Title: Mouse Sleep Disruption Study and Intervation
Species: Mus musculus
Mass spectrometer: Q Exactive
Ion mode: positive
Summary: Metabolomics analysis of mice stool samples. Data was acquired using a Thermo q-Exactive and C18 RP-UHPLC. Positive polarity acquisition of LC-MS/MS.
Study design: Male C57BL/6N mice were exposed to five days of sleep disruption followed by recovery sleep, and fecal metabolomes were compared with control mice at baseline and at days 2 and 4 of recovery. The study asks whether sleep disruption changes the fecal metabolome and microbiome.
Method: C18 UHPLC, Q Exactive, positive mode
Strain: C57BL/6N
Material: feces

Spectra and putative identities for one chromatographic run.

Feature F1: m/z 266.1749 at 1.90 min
266.174; 100 = precursor / 204.138; 12 = C13H18NO+ (C2H6O2 lost) / 120.081; 5 = C8H10N+ / 222.149; 2 = C13H20NO2+ (C2H4O lost) / 122.071; 2 / 176.143; 2 = C12H18N+ (C3H6O3 lost) / 84.081; 2 = C5H10N+ / 85.040; 2 / 180.101; 2 = C10H14NO2+ (C5H10O lost) / 205.141; 1
Composition C15H24NO3+; not identified further.

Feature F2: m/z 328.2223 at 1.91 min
70.065; 100 = C4H8N+ / 229.154; 77 = C11H21N2O3+ (C5H9NO lost) / 86.096; 46 = C5H12N+ / 72.081; 40 = C4H10N+ / 116.070; 29 = C5H10NO2+ / 215.139; 25 = C10H19N2O3+ / 84.081; 22 = C5H10N+ / 311.197; 20 = C16H27N2O4+ (NH3 lost) / 129.102; 19 = C6H13N2O+ / 328.221; 16 = precursor
C16H30N3O4+; most likely C16H29N3O4 as [M+H]+. No structure assigned.

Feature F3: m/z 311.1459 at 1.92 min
251.091; 100 = C11H16NaO5+ (C3H8O lost) / 311.146; 85 = precursor / 264.170; 23 / 252.095; 21 / 207.065; 8 / 110.071; 7 / 70.065; 6 / 265.175; 6 / 156.077; 5 / 84.081; 5
Composition C14H24NaO6+; not identified further. This ion alone may not settle the call.

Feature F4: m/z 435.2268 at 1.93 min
215.139; 100 = C10H19N2O3+ / 70.065; 84 = C4H8N+ / 136.076; 12 = C8H10NO+ / 193.097; 12 = C10H13N2O2+ / 216.142; 10 / 86.096; 10 = C5H12N+ / 279.134; 6 = C14H19N2O4+ / 84.081; 4 = C5H10N+ / 169.133; 4 = C9H17N2O+ / 71.069; 4
C21H31N4O6+; most likely C21H30N4O6 as [M+H]+. No structure assigned. Likely class: Polypeptides.
Chance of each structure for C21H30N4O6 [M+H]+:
  0.21 CC(C)C(NC(=O)C1CCCN1C(=O)C(Cc1ccc(O)cc1)NC(=O)CN)C(=O)O (in silico)
  0.79 something else

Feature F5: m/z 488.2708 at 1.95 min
86.096; 100 = C5H12N+ / 246.144; 20 = C10H20N3O4+ / 243.133; 17 = C11H19N2O4+ / 229.118; 17 = C10H17N2O4+ / 72.081; 16 = C4H10N+ / 70.065; 16 = C4H8N+ / 215.139; 15 = C10H19N2O3+ / 102.055; 10 = C4H8NO2+ / 84.081; 9 = C5H10N+ / 212.091; 8
C21H38N5O8+; most likely C21H37N5O8 as [M+H]+. No structure assigned.

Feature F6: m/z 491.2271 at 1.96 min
70.065; 100 = C4H8N+ / 263.138; 78 = C14H19N2O3+ / 301.071; 29 = C16H13O6+ / 86.096; 23 = C5H12N+ / 72.081; 15 = C4H10N+ / 87.055; 13 = C3H7N2O+ / 84.081; 13 = C5H10N+ / 184.072; 13 = C7H10N3O3+ / 264.142; 11 / 229.094; 11 = C8H13N4O4+
C22H31N6O7+; most likely C22H30N6O7 as [M+H]+. No structure assigned. Likely class: Polypeptides.
Chance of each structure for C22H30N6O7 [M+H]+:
  0.21 NC(=O)CC(N)C(=O)NC(CC(N)=O)C(=O)N1CCCC1C(=O)NC(Cc1ccccc1)C(=O)O (in silico)
  0.79 something else

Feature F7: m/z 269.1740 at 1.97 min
269.174; 100 = precursor / 233.153; 52 = C15H21O2+ (2 H2O lost) / 251.164; 33 = C15H23O3+ (H2O lost) / 179.106; 30 / 135.080; 28 = C9H11O+ / 191.143; 25 = C13H19O+ (C2H6O3 lost) / 151.112; 24 / 95.085; 23 = C7H11+ / 133.101; 23 = C10H13+ / 107.085; 22 = C8H11+
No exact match. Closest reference: alprostadil, CCCCCC(O)C=CC1C(O)CC(=O)C1CCCCCCC(=O)O ([M+H-H2O]+ 337.2373), shifted by -68.0626 (-C5H8). Ion formula C15H25O4+. The scaffold is a hypothesis.

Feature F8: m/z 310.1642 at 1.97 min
251.091; 100 = C13H15O5+ (C3H9N lost) / 252.094; 16 / 310.166; 8 = precursor / 207.065; 6 = C11H11O4+ / 175.039; 5 / 177.054; 4
Sinapine, C16H24NO5, [M]+, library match (level 2). SMILES COc1cc(C=CC(=O)OCC[N+](C)(C)C)cc(OC)c1O. Compound class: Cinnamic acids and derivatives.

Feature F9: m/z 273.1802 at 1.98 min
273.180; 100 = precursor / 255.170; 14 = C13H23N2O3+ (H2O lost) / 219.149; 9 = C13H19N2O+ (3 H2O lost) / 210.149; 6 = C12H20NO2+ (CH5NO2 lost) / 237.160; 5 = C13H21N2O2+ (2 H2O lost) / 211.130; 4 / 202.060; 4 / 193.121; 4 = C12H17O2+ (CH8N2O2 lost) / 182.154; 3 = C11H20NO+ (C2H5NO3 lost) / 246.051; 3
C13H25N2O4+; most likely C13H24N2O4 as [M+H]+. No structure assigned.

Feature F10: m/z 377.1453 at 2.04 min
243.087; 100 / 377.145; 100 = precursor / 86.096; 14 / 69.034; 13 = C4H5O+ / 323.196; 12 / 244.091; 11 / 70.065; 9 / 99.044; 9 = C5H7O2+ / 172.087; 9 = C10H10N3+ / 57.034; 7 = C3H5O+
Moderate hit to Riboflavin, OC(Cn1c2nc(=O)[nH]c(=O)c-2nc2cc(C)c(C)cc21)C(O)C(O)CO; C17H20N4O6 as [M+H]+. The formula is firmer than the structure. Belongs to Organoheterocyclic compounds / Pteridines and derivatives.

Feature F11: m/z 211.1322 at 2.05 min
133.101; 100 = C10H13+ (C2H6O3 lost) / 71.049; 41 = C4H7O+ / 193.122; 33 = C12H17O2+ (H2O lost) / 175.111; 30 = C12H15O+ (2 H2O lost) / 91.054; 29 = C7H7+ / 147.117; 29 = C11H15+ (CH2O2 + H2O lost) / 151.112; 19 = C10H15O+ (C2H4O2 lost) / 131.085; 15 = C10H11+ (C2H8O3 lost) / 67.054; 14 = C5H7+ / 81.070; 14 = C6H9+
Composition C12H19O3+; not identified further.

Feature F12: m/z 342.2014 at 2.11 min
116.071; 100 = C5H10NO2+ / 86.097; 63 = C5H12N+ / 199.144; 56 = C10H19N2O2+ / 255.170; 44 = C13H23N2O3+ (C3H5NO2 lost) / 227.139; 39 = C11H19N2O3+ / 301.072; 39 / 70.065; 30 = C4H8N+ / 342.200; 28 = precursor / 199.180; 27 = C11H23N2O+ / 142.123; 20 = C8H16NO+
C16H28N3O5+; most likely C16H27N3O5 as [M+H]+. No structure assigned.

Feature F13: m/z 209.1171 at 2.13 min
131.085; 100 = C10H11+ (C2H6O3 lost) / 149.096; 82 = C10H13O+ (C2H4O2 lost) / 209.117; 56 = precursor / 84.960; 54 / 191.107; 41 = C12H15O2+ (H2O lost) / 145.101; 39 = C11H13+ (CH2O2 + H2O lost) / 107.085; 36 = C8H11+ / 163.112; 33 = C11H15O+ (CH2O2 lost) / 121.065; 28 = C8H9O+ (C4H8O2 lost) / 121.101; 22
Composition C12H17O3+; not identified further.
Chance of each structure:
  0.08 12-hydroxyjasmonic acid, O=C(O)CC1CCC(=O)C1CC=CCCO as [M+H-H2O]+
  0.04 4'-hydroxyjasmonic acid, CC(O)C=CCC1C(=O)CCC1CC(=O)O as [M+H-H2O]+
  0.04 2-[4-oxo-5-[(Z)-pent-2-enyl]cyclopent-2-en-1-yl]acetic acid, CCC=CCC1C(=O)C=CC1CC(=O)O as [M+H]+
  0.84 something else

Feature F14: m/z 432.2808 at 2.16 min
89.060; 100 = C4H9O2+ / 133.086; 61 = C6H13O3+ / 86.096; 24 / 177.112; 17 = C8H17O4+ / 415.253; 14 = C18H39O10+ (NH3 lost) / 70.065; 12 / 72.081; 7 / 84.081; 6 / 87.044; 4 = C4H7O2+ / 90.063; 4
Composition C18H42NO10+; not identified further. Likely class: Organooxygen compounds.

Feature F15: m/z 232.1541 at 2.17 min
214.144; 100 = C11H20NO3+ (H2O lost) / 196.133; 57 = C11H18NO2+ (2 H2O lost) / 62.060; 21 = C2H8NO+ / 215.147; 15 / 197.136; 9 / 72.081; 6 = C4H10N+ / 125.096; 5 = C8H13O+ / 97.101; 5 = C7H13+ / 124.112; 4 = C8H14N+ / 170.117; 4 = C9H16NO2+ (C2H6O2 lost)
Composition C11H22NO4+; not identified further.

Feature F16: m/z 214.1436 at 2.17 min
214.144; 100 = precursor / 196.133; 92 = C11H18NO2+ (H2O lost) / 154.123; 54 = C9H16NO+ (C2H4O2 lost) / 88.076; 26 = C4H10NO+ / 172.133; 19 = C9H18NO2+ (C2H2O lost) / 95.085; 18 = C7H11+ / 109.101; 14 = C8H13+ / 67.055; 12 = C5H7+ / 84.960; 12 / 84.081; 12 = C5H10N+
Composition C11H20NO3+; not identified further.

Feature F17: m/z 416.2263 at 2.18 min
86.097; 100 / 381.190; 86 = C20H29O7+ (H2O + NH3 lost) / 317.175; 59 = C19H25O4+ (CH9NO4 lost) / 70.065; 55 / 345.170; 50 = C20H25O5+ (H9NO3 lost) / 72.081; 47 / 363.180; 43 = C20H27O6+ (2 H2O + NH3 lost) / 271.169; 34 = C18H23O2+ / 289.180; 33 = C18H25O3+ / 84.081; 26
Composition C20H34NO8+; not identified further.

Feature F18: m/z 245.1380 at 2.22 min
121.101; 100 / 191.107; 25 = C12H15O2+ (3 H2O lost) / 163.112; 22 = C11H15O+ (CH6O4 lost) / 181.122; 16 = C11H17O2+ (CH2O2 + H2O lost) / 223.028; 15 / 227.127; 14 = C12H19O4+ (H2O lost) / 122.104; 10 / 72.081; 8 / 209.116; 7 = C12H17O3+ (2 H2O lost) / 241.038; 7
C12H21O5+; most likely C12H20O5 as [M+H]+. No structure assigned.

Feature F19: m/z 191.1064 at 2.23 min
163.112; 100 = C11H15O+ (CO lost) / 135.117; 41 = C10H15+ (C2O2 lost) / 131.085; 34 = C10H11+ (C2H4O2 lost) / 191.106; 28 = precursor / 145.101; 27 = C11H13+ (CH2O2 lost) / 149.096; 22 = C10H13O+ (C2H2O lost) / 119.085; 18 = C9H11+ (C3H4O2 lost) / 93.070; 15 = C7H9+ (C5H6O2 lost) / 164.115; 13 / 107.085; 12 = C8H11+ (C4H4O2 lost)
Composition C12H15O2+; not identified further.

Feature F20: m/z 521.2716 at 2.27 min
86.096; 100 = C5H12N+ / 133.061; 76 = C4H9N2O3+ / 276.134; 69 = C14H18N3O3+ / 120.081; 65 = C8H10N+ / 191.118; 60 = C11H15N2O+ / 143.118; 55 = C7H15N2O+ / 219.112; 48 = C12H15N2O2+ / 70.065; 30 = C4H8N+ / 361.223; 24 / 72.081; 24 = C4H10N+
C24H37N6O7+; most likely C24H36N6O7 as [M+H]+. No structure assigned. Likely class: Polypeptides.
Chance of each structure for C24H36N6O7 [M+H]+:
  0.45 CCC(C)C(NC(=O)CNC(=O)C(Cc1ccccc1)NC(=O)C(C)N)C(=O)NC(CC(N)=O)C(=O)O
  0.55 something else

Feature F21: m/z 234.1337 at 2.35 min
217.107; 100 = C10H17O5+ (NH3 lost) / 173.081; 50 = C8H13O4+ (C2H7NO lost) / 155.070; 34 = C8H11O3+ (C2H9NO2 lost) / 111.044; 23 = C6H7O2+ / 218.110; 16 / 199.096; 7 = C10H15O4+ (H2O + NH3 lost) / 89.060; 6 = C4H9O2+ / 130.065; 6 / 129.055; 5 = C6H9O3+ / 101.060; 5 = C5H9O2+
Composition C10H20NO5+; not identified further.

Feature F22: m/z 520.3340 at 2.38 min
89.060; 100 = C4H9O2+ / 133.086; 63 = C6H13O3+ / 177.112; 16 = C8H17O4+ / 70.066; 15 / 86.096; 11 / 72.081; 11 / 87.044; 8 = C4H7O2+ / 503.301; 7 / 84.081; 6 / 129.102; 3
Composition C22H50NO12+; not identified further. Likely class: Organooxygen compounds.

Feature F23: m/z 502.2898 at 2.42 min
236.128; 100 = C13H18NO3+ / 72.081; 63 = C4H10N+ / 502.290; 52 = precursor / 86.096; 41 = C5H12N+ / 137.060; 28 = C8H9O2+ / 257.089; 20 / 84.081; 17 = C5H10N+ / 235.144; 17 = C13H19N2O2+ / 237.131; 15 / 70.065; 15 = C4H8N+
C27H40N3O6+; most likely C27H39N3O6 as [M+H]+. No structure assigned. Likely class: Phenols.
Chance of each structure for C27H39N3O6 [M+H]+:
  0.07 COc1cc(CCC(=O)NCCCCNCCCNC(=O)CCc2ccc(O)c(OC)c2)ccc1O (in silico)
  0.03 COc1cc(CCC(=O)NCCCN(CCCCN)C(=O)CCc2ccc(O)c(OC)c2)ccc1O (in silico)
  0.90 something else

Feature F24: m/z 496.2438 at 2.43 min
496.243; 100 = precursor / 408.144; 44 = C23H22NO6+ (C4H12N2 lost) / 175.039; 18 = C10H7O3+ / 149.060; 16 = C9H9O2+ / 409.147; 12 / 325.107; 11 = C19H17O5+ / 351.086; 9 = C20H15O6+ / 147.044; 7 = C9H7O2+ / 72.081; 7 = C4H10N+ / 232.097; 6 = C13H14NO3+
C27H34N3O6+; most likely C27H33N3O6 as [M+H]+. No structure assigned.
Chance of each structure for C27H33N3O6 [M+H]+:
  0.07 COc1ccc2cc1Oc1cc(cc(OC)c1O)C=CC(=O)NCCCCNCCCNC(=O)C=C2
  0.05 COc1cc2ccc1Oc1cc(cc(OC)c1O)C=CC(=O)NCCCCNCCCNC(=O)C=C2 (in silico)
  0.04 COc1c2ccc(c1OC)Oc1cc(ccc1O)C=CC(=O)NCCCNCCCCNC(=O)C=C2
  0.84 something else

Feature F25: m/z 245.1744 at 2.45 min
163.148; 100 = C12H19+ (CH6O4 lost) / 209.153; 60 = C13H21O2+ (2 H2O lost) / 107.085; 48 = C8H11+ / 121.101; 48 / 191.143; 22 = C13H19O+ (3 H2O lost) / 227.164; 22 = C13H23O3+ (H2O lost) / 163.112; 20 = C11H15O+ (C2H10O3 lost) / 135.117; 20 = C10H15+ / 153.091; 17 / 227.128; 17
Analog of 3-hydroxylauric acid (CCCCCCCCCC(O)CC(=O)O); mass difference +27.9949, +CO. Ion C13H25O4+, neutral C13H24O4. Treat the relationship as a lead only.

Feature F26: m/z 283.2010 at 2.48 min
84.081; 100 = C5H10N+ / 82.065; 84 = C5H8N+ / 237.196; 59 = C14H25N2O+ (CH2O2 lost) / 283.201; 56 = precursor / 219.185; 28 = C14H23N2+ (CH2O2 + H2O lost) / 130.086; 27 = C6H12NO2+ / 238.200; 11 / 154.122; 10 = C9H16NO+ / 98.060; 8 = C5H8NO+ / 202.159; 7 = C14H20N+ (CH7NO3 lost)
Composition C15H27N2O3+; not identified further. Likely class: Carboxylic acids and derivatives.

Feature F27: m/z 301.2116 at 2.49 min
84.081; 100 = C5H10N+ / 283.201; 60 = C15H27N2O3+ (H2O lost) / 237.196; 40 = C14H25N2O+ (CH2O2 + H2O lost) / 82.065; 39 = C5H8N+ / 130.086; 34 = C6H12NO2+ / 155.107; 27 = C9H15O2+ / 95.085; 23 = C7H11+ / 263.980; 18 / 301.214; 16 = precursor / 284.204; 14
C15H29N2O4+; most likely C15H28N2O4 as [M+H]+. No structure assigned. Likely class: Carboxylic acids and derivatives.

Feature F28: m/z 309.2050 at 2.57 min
291.195; 100 = C18H27O3+ (H2O lost) / 99.080; 92 = C6H11O+ / 81.070; 75 = C6H9+ / 123.080; 61 = C8H11O+ / 109.065; 56 = C7H9O+ / 273.185; 45 = C18H25O2+ (2 H2O lost) / 93.070; 39 = C7H9+ / 309.205; 38 = precursor / 127.075; 33 / 95.085; 31 = C7H11+
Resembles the [M+H-2H2O]+ spectrum of FA 18:2;O3 (m/z 293.2111); the precursor differs by +O. Ion formula C18H29O4+. The link is tentative.

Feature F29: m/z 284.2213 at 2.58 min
284.221; 100 = precursor / 266.211; 14 = C16H28NO2+ (H2O lost) / 248.199; 4 = C16H26NO+ (2 H2O lost) / 107.049; 3 = C7H7O+ / 123.044; 3 = C7H7O2+ / 238.143; 3 / 84.081; 3 = C5H10N+ / 267.159; 3 / 93.070; 2 = C7H9+ / 81.070; 2 = C6H9+
C16H30NO3+; most likely C16H29NO3 as [M+H]+. No structure assigned.

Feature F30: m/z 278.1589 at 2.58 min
197.117; 100 = C11H17O3+ (CH7NO3 lost) / 215.128; 74 = C11H19O4+ (CH5NO2 lost) / 225.112; 45 = C12H17O4+ (2 H2O + NH3 lost) / 204.044; 41 / 161.096; 34 = C11H13O+ / 189.091; 20 = C12H13O2+ (H11NO4 lost) / 179.106; 19 = C11H15O2+ (CH9NO4 lost) / 124.087; 19 / 133.101; 18 = C10H13+ / 207.101; 17 = C12H15O3+ (H9NO3 lost)
C12H24NO6+; most likely C12H20O6 as [M+NH4]+. No structure assigned.
Chance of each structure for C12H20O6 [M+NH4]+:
  0.14 O=C(O)CCCCCCCC(=O)CC(O)C(=O)O (in silico)
  0.09 8-[(2S,4S)-2,4-dihydroxy-3-oxooxolan-2-yl]octanoic acid, O=C(O)CCCCCCCC1(O)OCC(O)C1=O
  0.77 something else

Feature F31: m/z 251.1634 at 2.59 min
81.033; 100 = C5H5O+ / 104.107; 79 / 81.070; 77 = C6H9+ / 131.085; 67 = C10H11+ / 95.049; 55 = C6H7O+ / 233.154; 55 = C15H21O2+ (H2O lost) / 251.162; 46 = precursor / 119.085; 46 = C9H11+ / 121.065; 45 = C8H9O+ / 105.070; 45 = C8H9+
Composition C15H23O3+; not identified further.
Chance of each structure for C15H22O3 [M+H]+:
  0.18 11-(furan-2-yl)undec-9-enoic acid, O=C(O)CCCCCCCC=CCc1ccco1
  0.82 something else

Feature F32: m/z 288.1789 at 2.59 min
270.169; 100 = C14H24NO4+ (H2O lost) / 252.159; 49 = C14H22NO3+ (2 H2O lost) / 227.128; 28 = C12H19O4+ (C2H7NO lost) / 191.106; 24 = C12H15O2+ (C2H11NO3 lost) / 271.173; 22 / 163.112; 19 = C11H15O+ / 181.122; 19 = C11H17O2+ / 62.060; 17 = C2H8NO+ / 90.977; 15 / 111.044; 13 = C6H7O2+
C14H26NO5+; most likely C14H25NO5 as [M+H]+. No structure assigned.
Chance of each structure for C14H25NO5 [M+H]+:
  0.31 O=C(O)CCCCCCCC(=O)CCC(=O)NCCO
  0.69 something else

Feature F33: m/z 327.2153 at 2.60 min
95.085; 100 = C7H11+ / 291.195; 81 = C18H27O3+ (2 H2O lost) / 123.080; 61 = C8H11O+ / 273.184; 52 = C18H25O2+ (3 H2O lost) / 221.154; 47 = C14H21O2+ / 81.070; 46 = C6H9+ / 57.034; 44 = C3H5O+ / 93.070; 43 = C7H9+ / 125.096; 42 = C8H13O+ / 189.112; 39 = C9H17O4+
Composition C18H31O5+; not identified further.

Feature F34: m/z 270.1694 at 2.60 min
252.159; 100 = C14H22NO3+ (H2O lost) / 270.169; 80 = precursor / 253.163; 18 / 84.081; 10 = C5H10N+ / 158.117; 8 = C8H16NO2+ / 112.112; 8 = C7H14N+ / 138.091; 7 = C8H12NO+ / 234.148; 6 = C14H20NO2+ (2 H2O lost) / 224.164; 5 = C13H22NO2+ (CH2O2 lost) / 110.060; 5 = C6H8NO+
Composition C14H24NO4+; not identified further.

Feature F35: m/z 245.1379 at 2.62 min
169.086; 100 = C9H13O3+ (C3H8O2 lost) / 125.096; 98 = C8H13O+ / 97.101; 76 = C7H13+ / 189.112; 76 = C9H17O4+ (C3H4O lost) / 109.065; 74 = C7H9O+ / 245.138; 61 = precursor / 227.128; 33 = C12H19O4+ (H2O lost) / 83.086; 24 = C6H11+ / 107.085; 22 = C8H11+ / 86.096; 22
The ion is best explained as C12H21O5+.

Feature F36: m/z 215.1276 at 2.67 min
133.101; 100 = C10H13+ (CH6O4 lost) / 151.112; 59 = C10H15O+ (CH2O2 + H2O lost) / 215.128; 43 = precursor / 109.101; 29 = C8H13+ / 91.054; 19 = C7H7+ / 179.107; 18 / 161.096; 18 / 107.085; 15 = C8H11+ / 134.104; 11 / 105.070; 10 = C8H9+
[M+H]+ of C11H18O4. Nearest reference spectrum 2-Undecenedioic acid, C(=CC(=O)O)CCCCCCCC(=O)O; the fit is partial, so an isomer is as likely. Shorthand FA 11:2;O2. (Lipids and lipid-like molecules / Fatty Acyls)

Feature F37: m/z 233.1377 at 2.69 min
133.101; 100 = C10H13+ / 151.112; 70 = C10H15O+ (CH6O4 lost) / 215.128; 42 = C11H19O4+ (H2O lost) / 109.101; 30 = C8H13+ / 179.107; 22 = C11H15O2+ (3 H2O lost) / 161.096; 20 = C11H13O+ (H8O4 lost) / 107.085; 17 = C8H11+ / 91.054; 17 = C7H7+ / 197.117; 12 = C11H17O3+ (2 H2O lost) / 105.070; 11 = C8H9+
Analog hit: Hydroxysebacic acid | O=C(O)CCCCCCC(O)CC(=O)O | [M+H]+ | delta +14.0157 | +CH2. Likely C11H20O5, observed as [M+H]+. The scaffold is a hypothesis.

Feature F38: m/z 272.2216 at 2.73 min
272.221; 100 = precursor / 254.211; 47 = C15H28NO2+ (H2O lost) / 256.133; 17 / 245.069; 15 / 173.132; 14 = C13H17+ (C2H13NO3 lost) / 249.091; 12 / 81.070; 11 = C6H9+ / 95.086; 11 = C7H11+ / 191.143; 9 = C13H19O+ (C2H11NO2 lost) / 209.153; 8 = C13H21O2+ (C2H9NO lost)
C15H30NO3+; most likely C15H29NO3 as [M+H]+. No structure assigned.
Chance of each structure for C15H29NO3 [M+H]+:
  0.40 COC(=O)CCCCCCCC1CCC(O)C(C)N1
  0.60 something else
